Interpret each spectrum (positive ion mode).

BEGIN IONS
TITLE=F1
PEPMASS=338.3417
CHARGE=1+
338.341 100 C22H44NO+ (precursor)
321.315 26 C22H41O+ (NH3 lost)
303.304 28
149.133 14 C11H17+ (C11H27NO lost)
135.117 21 C10H15+
123.117 11 C9H15+
121.101 14 C9H13+
114.092 18 C6H12NO+
111.117 23 C8H15+
111.081 11 C7H11O+
109.102 21 C8H13+
100.076 13 C5H10NO+
97.102 40 C7H13+
97.065 11 C6H9O+
95.086 23 C7H11+
85.102 14 C6H13+
83.086 38 C6H11+
81.070 19 C6H9+
71.086 20 C5H11+
69.071 31 C5H9+
57.071 26 C4H9+
55.055 12 C4H7+
END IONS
[M+H]+ of FA 22:1 amide, C22H43NO; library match, given at the level the spectrum supports. Belongs to fatty acid amide. RT 409 s.

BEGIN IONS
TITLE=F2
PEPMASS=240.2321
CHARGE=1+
240.232 100 C15H30NO+ (precursor)
183.174 3 C12H23O+ (C3H7N lost)
109.101 1 C8H13+ (C7H17NO lost)
95.086 1 C7H11+ (C8H19NO lost)
85.102 1 C6H13+ (C9H17NO lost)
83.086 1 C6H11+ (C9H19NO lost)
71.086 1 C5H11+ (C10H19NO lost)
58.066 1 C3H8N+ (C12H22O lost)
57.071 1 C4H9+ (C11H21NO lost)
END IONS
The ion is C15H30NO+. Estimated probability 1.00. RT 400 s.

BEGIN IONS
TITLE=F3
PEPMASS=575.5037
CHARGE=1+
575.506 100 C37H67O4+ (precursor)
263.236 16
239.236 11
149.133 10 C11H17+
137.132 12 C10H17+
135.117 14 C10H15+
123.117 24 C9H15+
121.101 14 C9H13+
109.101 43 C8H13+
107.086 11 C8H11+
97.102 26 C7H13+
95.086 85 C7H11+
93.070 13 C7H9+
85.102 29 C6H13+
83.086 30 C6H11+
81.070 70 C6H9+
79.055 10 C6H7+
71.086 36 C5H11+
69.070 31 C5H9+
67.055 45 C5H7+
57.071 49 C4H9+
55.055 10 C4H7+
END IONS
C37H67O4+; most likely C37H68O5 as [M+H-H2O]+. No structure assigned. Class: Glycerolipids. Estimated probability 0.95. RT 395 s.

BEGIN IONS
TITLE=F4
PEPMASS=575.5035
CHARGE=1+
575.506 100 C37H67O4+ (precursor)
263.238 14 C18H31O+
239.237 12 C16H31O+
149.132 13 C11H17+
137.133 12 C10H17+
135.117 12 C10H15+
123.117 30 C9H15+
121.101 11 C9H13+
109.102 46 C8H13+
107.086 13 C8H11+
97.102 28 C7H13+
95.086 89 C7H11+
93.070 16 C7H9+
85.102 30 C6H13+
83.086 35 C6H11+
81.070 81 C6H9+
79.055 14 C6H7+
71.086 41 C5H11+
69.071 34 C5H9+
67.055 54 C5H7+
57.071 54 C4H9+
55.055 12 C4H7+
END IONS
The ion is C37H67O4+. Class: Glycerolipids. Estimated probability 1.00. RT 407 s.

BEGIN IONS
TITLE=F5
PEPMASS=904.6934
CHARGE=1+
859.866 7
785.026 7
768.608 7
552.938 9
485.826 8
293.212 8 C18H29O3+
133.086 48 C6H13O3+
129.831 7
121.102 10 C9H13+
117.091 10 C6H13O2+
105.938 7
95.086 8 C7H11+
89.060 100 C4H9O2+
87.045 18 C4H7O2+
85.102 20 C6H13+
83.086 9 C6H11+
73.066 8 C4H9O+
71.086 24 C5H11+
69.071 9 C5H9+
END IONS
C46H98NO15+; most likely C46H94O15 as [M+NH4]+. No structure assigned. Class: Organooxygen compounds. Estimated probability 0.91. RT 391 s.
Structure candidates for C46H94O15 [M+NH4]+, most likely first: CCCCCCCCCCCCCCCCCCOCCOCCOCCOCCOCCOCCOCCOCCOCCOCCOCCOCCOCCOCCO, p=0.49; none of these, p=0.51

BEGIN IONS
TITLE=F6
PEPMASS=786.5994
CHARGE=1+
547.043 12
433.932 14
302.164 14
268.813 12
261.760 12
215.911 24
215.886 60
184.073 100 C5H15NO4P+
89.060 16
END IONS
PC 36:2, C44H84NO8P, [M+H]+; phosphatidylcholine by its class-specific fragments. RT 405 s.

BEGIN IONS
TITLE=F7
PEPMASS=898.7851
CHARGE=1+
761.065 18
749.892 20
601.519 100 C39H69O4+
599.500 52
353.661 18
302.164 35
276.831 18
230.908 17
219.181 16
123.118 22 C9H15+
121.101 20 C9H13+
108.863 16
95.086 54 C7H11+
81.070 36 C6H9+
80.947 14
67.055 17 C5H7+
END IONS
Tentative composition C57H104NO6+. RT 404 s.

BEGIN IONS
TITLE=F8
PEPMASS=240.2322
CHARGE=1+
240.232 100 C15H30NO+ (precursor)
212.090 1
183.174 3 C12H23O+ (C3H7N lost)
109.101 1 C8H13+ (C7H17NO lost)
95.086 1 C7H11+ (C8H19NO lost)
85.102 1 C6H13+ (C9H17NO lost)
83.086 1 C6H11+ (C9H19NO lost)
71.086 1 C5H11+ (C10H19NO lost)
60.985 1
58.066 1 C3H8N+ (C12H22O lost)
57.071 1 C4H9+ (C11H21NO lost)
END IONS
The ion is C15H30NO+. Estimated probability 1.00. RT 388 s.

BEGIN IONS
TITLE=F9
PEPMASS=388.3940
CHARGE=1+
388.394 100 C27H50N+ (precursor)
355.796 1
302.207 2
298.160 1
296.331 19 C20H42N+ (C7H8 lost)
226.187 1
143.993 1
125.840 1
91.055 21 C7H7+
89.900 1
89.061 1
60.986 2
60.982 2
58.066 8 C3H8N+
END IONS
N-Benzyldimethylstearyl ammonium, CCCCCCCCCCCCCCCCCC[N+](C)(C)Cc1ccccc1 or a close isomer (C27H50N, [M]+). Class: Benzene and substituted derivatives. Estimated probability 0.95. RT 369 s.
Structure candidates for C27H50N [M]+, most likely first: N-Benzyldimethylstearyl ammonium, CCCCCCCCCCCCCCCCCC[N+](C)(C)Cc1ccccc1, p=0.95; none of these, p=0.05

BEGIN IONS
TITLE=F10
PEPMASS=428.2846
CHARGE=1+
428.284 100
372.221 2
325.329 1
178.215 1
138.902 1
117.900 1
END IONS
No annotation. RT 391 s.

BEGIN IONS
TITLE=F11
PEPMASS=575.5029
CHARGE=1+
575.507 100 C37H67O4+ (precursor)
263.238 13 C18H31O+
239.236 11
137.132 11 C10H17+
135.117 15 C10H15+
133.101 9 C10H13+
123.117 28 C9H15+
121.101 13 C9H13+
109.101 41 C8H13+
107.085 11 C8H11+
104.107 9
97.101 22 C7H13+
95.086 75 C7H11+
93.070 11 C7H9+
85.102 25 C6H13+
83.086 29 C6H11+
81.070 63 C6H9+
71.086 43 C5H11+
69.071 29 C5H9+
67.055 44 C5H7+
57.071 46 C4H9+
55.055 11 C4H7+
END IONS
C37H67O4+; most likely C37H68O5 as [M+H-H2O]+. No structure assigned. Class: Glycerolipids. Estimated probability 0.94. RT 371 s.

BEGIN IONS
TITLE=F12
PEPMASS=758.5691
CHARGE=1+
477.369 10
443.365 9 C26H52O3P+
401.469 7
302.208 13
291.953 7
283.265 8 C18H35O2+
243.027 5 C6H12O8P+
184.074 100 C5H15NO4P+
121.901 6
89.060 7
86.097 7 C5H12N+
72.065 6
60.985 13
END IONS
Lipid: PC 34:2 (C42H80NO8P, [M+H]+). RT 404 s.

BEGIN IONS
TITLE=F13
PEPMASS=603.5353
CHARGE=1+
603.539 100 C39H71O4+ (precursor)
329.839 11
265.253 20 C18H33O+
163.148 13 C12H19+
149.133 16 C11H17+
135.117 24 C10H15+
123.117 15 C9H15+
121.101 30 C9H13+
109.102 39 C8H13+
107.086 21 C8H11+
97.102 37 C7H13+
95.086 97 C7H11+
93.071 23 C7H9+
85.102 19 C6H13+
83.086 57 C6H11+
81.070 76 C6H9+
71.086 24 C5H11+
69.071 61 C5H9+
67.055 36 C5H7+
60.986 22
57.071 33 C4H9+
55.055 36 C4H7+
END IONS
C39H71O4+; most likely C39H72O5 as [M+H-H2O]+. No structure assigned. Class: Glycerolipids. Estimated probability 0.94. RT 409 s.

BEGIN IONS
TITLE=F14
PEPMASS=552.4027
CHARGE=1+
552.404 18 C28H59NO7P+ (precursor)
534.393 8 C28H57NO6P+ (H2O lost)
184.073 100 C5H15NO4P+
125.000 3
104.107 78 C5H14NO+
86.097 10 C5H12N+
60.082 3
END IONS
Fragments are those of a lysophosphatidylcholine. Mass fits LPC 20:0, C28H58NO7P, as [M+H]+. RT 370 s.

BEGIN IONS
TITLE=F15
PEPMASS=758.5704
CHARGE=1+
746.161 6
388.008 6
299.263 7
184.074 100 C5H15NO4P+
60.983 9
60.980 9
END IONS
Level 3: PC 34:2 | C42H80NO8P | [M+H]+. RT 365 s.

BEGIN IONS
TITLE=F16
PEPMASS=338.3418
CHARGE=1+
338.342 100 C22H44NO+ (precursor)
321.315 23 C22H41O+ (NH3 lost)
303.306 23 C22H39+ (H2O + NH3 lost)
214.817 14
149.133 11 C11H17+ (C11H27NO lost)
135.117 16 C10H15+
128.108 12 C7H14NO+
123.117 11 C9H15+
121.102 13 C9H13+
114.092 15 C6H12NO+
111.117 20 C8H15+
111.081 10 C7H11O+
109.102 15 C8H13+
100.076 11 C5H10NO+
97.102 32 C7H13+
95.086 24 C7H11+
85.102 10 C6H13+
83.086 34 C6H11+
81.071 16 C6H9+
71.086 17 C5H11+
69.071 25 C5H9+
57.071 25 C4H9+
END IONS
FA 22:1 amide, C22H43NO, [M+H]+ (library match). Compound class: fatty acid amide. RT 398 s.

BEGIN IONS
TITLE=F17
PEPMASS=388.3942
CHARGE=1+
388.395 100 C27H50N+ (precursor)
296.331 19 C20H42N+ (C7H8 lost)
133.086 2
91.055 20 C7H7+
89.060 1
58.066 6 C3H8N+
END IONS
The ion is C27H50N+. Class: Benzene and substituted derivatives. Estimated probability 1.00. RT 416 s.

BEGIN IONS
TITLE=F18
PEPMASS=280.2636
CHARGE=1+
280.264 100 C18H34NO+ (precursor)
263.237 50 C18H31O+ (NH3 lost)
245.226 54 C18H29+ (H2O + NH3 lost)
220.061 14
163.148 11 C12H19+ (C6H15NO lost)
151.148 11 C11H19+ (C7H15NO lost)
147.117 13 C11H15+ (C7H19NO lost)
137.132 11 C10H17+ (C8H17NO lost)
135.117 11 C10H15+ (C8H19NO lost)
123.117 21 C9H15+ (C9H19NO lost)
121.101 17 C9H13+ (C9H21NO lost)
119.086 14 C9H11+ (C9H23NO lost)
114.091 11 C6H12NO+ (C12H22 lost)
109.101 30 C8H13+ (C10H21NO lost)
97.102 22 C7H13+ (C11H21NO lost)
95.086 44 C7H11+ (C11H23NO lost)
83.086 28 C6H11+ (C12H23NO lost)
81.070 30 C6H9+ (C12H25NO lost)
69.071 25 C5H9+
67.055 17 C5H7+
57.070 14 C4H9+
55.055 11 C4H7+
END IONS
The ion is C18H34NO+. Estimated probability 1.00. RT 395 s.

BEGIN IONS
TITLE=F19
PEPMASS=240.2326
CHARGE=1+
240.232 100 C15H30NO+ (precursor)
183.175 3 C12H23O+ (C3H7N lost)
109.102 1 C8H13+ (C7H17NO lost)
97.102 1 C7H13+ (C8H17NO lost)
95.086 1 C7H11+ (C8H19NO lost)
85.102 1 C6H13+ (C9H17NO lost)
83.086 1 C6H11+ (C9H19NO lost)
81.070 1 C6H9+ (C9H21NO lost)
71.086 1 C5H11+ (C10H19NO lost)
60.985 1
58.066 1 C3H8N+ (C12H22O lost)
57.071 1 C4H9+ (C11H21NO lost)
END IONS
The ion is C15H30NO+. Estimated probability 1.00. RT 377 s.

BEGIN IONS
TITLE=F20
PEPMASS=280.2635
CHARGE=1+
280.264 100 C18H34NO+ (precursor)
263.237 60 C18H31O+ (NH3 lost)
245.226 63 C18H29+ (H2O + NH3 lost)
175.148 11
165.163 12
149.133 15 C11H17+ (C7H17NO lost)
147.117 16 C11H15+ (C7H19NO lost)
135.117 14 C10H15+ (C8H19NO lost)
133.101 19 C10H13+ (C8H21NO lost)
123.117 21 C9H15+ (C9H19NO lost)
121.101 15 C9H13+ (C9H21NO lost)
114.092 14 C6H12NO+ (C12H22 lost)
109.102 34 C8H13+ (C10H21NO lost)
97.102 22 C7H13+ (C11H21NO lost)
95.086 43 C7H11+ (C11H23NO lost)
83.086 28 C6H11+ (C12H23NO lost)
81.070 41 C6H9+ (C12H25NO lost)
71.086 11 C5H11+
69.070 29 C5H9+
67.055 18 C5H7+
57.071 18 C4H9+
55.055 12 C4H7+
END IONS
The ion is C18H34NO+. Estimated probability 0.94. RT 371 s.

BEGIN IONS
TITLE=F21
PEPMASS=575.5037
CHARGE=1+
575.507 100 C37H67O4+ (precursor)
302.159 13
239.236 11
137.132 11
135.117 13 C10H15+
123.117 22 C9H15+
121.101 19 C9H13+
109.101 54 C8H13+
107.086 16 C8H11+
97.102 28 C7H13+
95.086 93 C7H11+
93.070 14 C7H9+
85.102 38 C6H13+
83.086 43 C6H11+
81.070 90 C6H9+
79.054 15 C6H7+
71.086 45 C5H11+
69.070 25 C5H9+
67.055 59 C5H7+
60.987 12
57.071 56 C4H9+
55.055 13 C4H7+
END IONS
The ion is C37H67O4+. Class: Glycerolipids. Estimated probability 1.00. RT 383 s.

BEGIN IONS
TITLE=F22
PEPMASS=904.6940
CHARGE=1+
311.373 12
177.112 20 C8H17O4+
133.086 54 C6H13O3+
110.919 13
103.034 10
97.102 14 C7H13+
95.086 15 C7H11+
89.060 100 C4H9O2+
87.044 23 C4H7O2+
85.102 16 C6H13+
84.113 12
71.086 27 C5H11+
69.070 17 C5H9+
END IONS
C46H98NO15+; most likely C46H94O15 as [M+NH4]+. No structure assigned. Class: Organooxygen compounds. Estimated probability 0.91. RT 374 s.
Structure candidates for C46H94O15 [M+NH4]+, most likely first: CCCCCCCCCCCCCCCCCCOCCOCCOCCOCCOCCOCCOCCOCCOCCOCCOCCOCCOCCOCCO, p=0.49; none of these, p=0.51

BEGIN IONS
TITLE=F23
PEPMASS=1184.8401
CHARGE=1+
1184.830 33 C62H110N11O11+ (precursor)
675.486 50
548.380 28
449.314 24
425.312 62
397.283 23
323.234 45 C18H31N2O3+
322.212 63 C13H24N9O+
298.213 62 C15H28N3O3+
251.174 45 C10H19N8+
224.164 100
223.180 39 C11H21N5+•
214.963 66
210.149 37 C12H20NO2+
199.144 78
171.149 37
156.102 53 C8H14NO2+
142.086 40 C7H12NO2+
128.107 26 C7H14NO+
114.091 27 C6H12NO+
100.112 70 C6H14N+
89.060 37
END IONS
The ion is C62H110N11O11+. Estimated probability 0.92. RT 371 s.

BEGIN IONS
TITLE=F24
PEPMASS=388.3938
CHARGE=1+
388.394 100 C27H50N+ (precursor)
296.366 2
296.331 18 C20H42N+ (C7H8 lost)
214.823 8
133.086 1
91.055 20 C7H7+
89.060 1
60.979 1
60.975 2
58.066 8 C3H8N+
END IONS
N-Benzyldimethylstearyl ammonium, CCCCCCCCCCCCCCCCCC[N+](C)(C)Cc1ccccc1 or a close isomer (C27H50N, [M]+). Class: Benzene and substituted derivatives. Estimated probability 0.94. RT 392 s.
Structure candidates for C27H50N [M]+, most likely first: N-Benzyldimethylstearyl ammonium, CCCCCCCCCCCCCCCCCC[N+](C)(C)Cc1ccccc1, p=0.94; none of these, p=0.06

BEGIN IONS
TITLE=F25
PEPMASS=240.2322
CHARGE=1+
240.232 100 C15H30NO+ (precursor)
183.175 3 C12H23O+ (C3H7N lost)
109.101 1 C8H13+ (C7H17NO lost)
95.086 1 C7H11+ (C8H19NO lost)
85.102 1 C6H13+ (C9H17NO lost)
83.086 1 C6H11+ (C9H19NO lost)
71.086 1 C5H11+ (C10H19NO lost)
60.985 1
58.066 1 C3H8N+ (C12H22O lost)
57.070 1 C4H9+ (C11H21NO lost)
END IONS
The ion is C15H30NO+. Estimated probability 1.00. RT 412 s.

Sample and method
Source: Mus musculus
MS platform: Thermo Q Exactive HF-X Orbitrap
This injection: material: liver; method: reversed phase C18 lipidomics, positive/negative switching; genotype: wild type; strain: C57BL/6J; extract: water/methanol/MTBE liquid-liquid partition; chromatography: Reversed phase; Acquity BEH C18 (100 x 2.1mm, 1.7um)
Data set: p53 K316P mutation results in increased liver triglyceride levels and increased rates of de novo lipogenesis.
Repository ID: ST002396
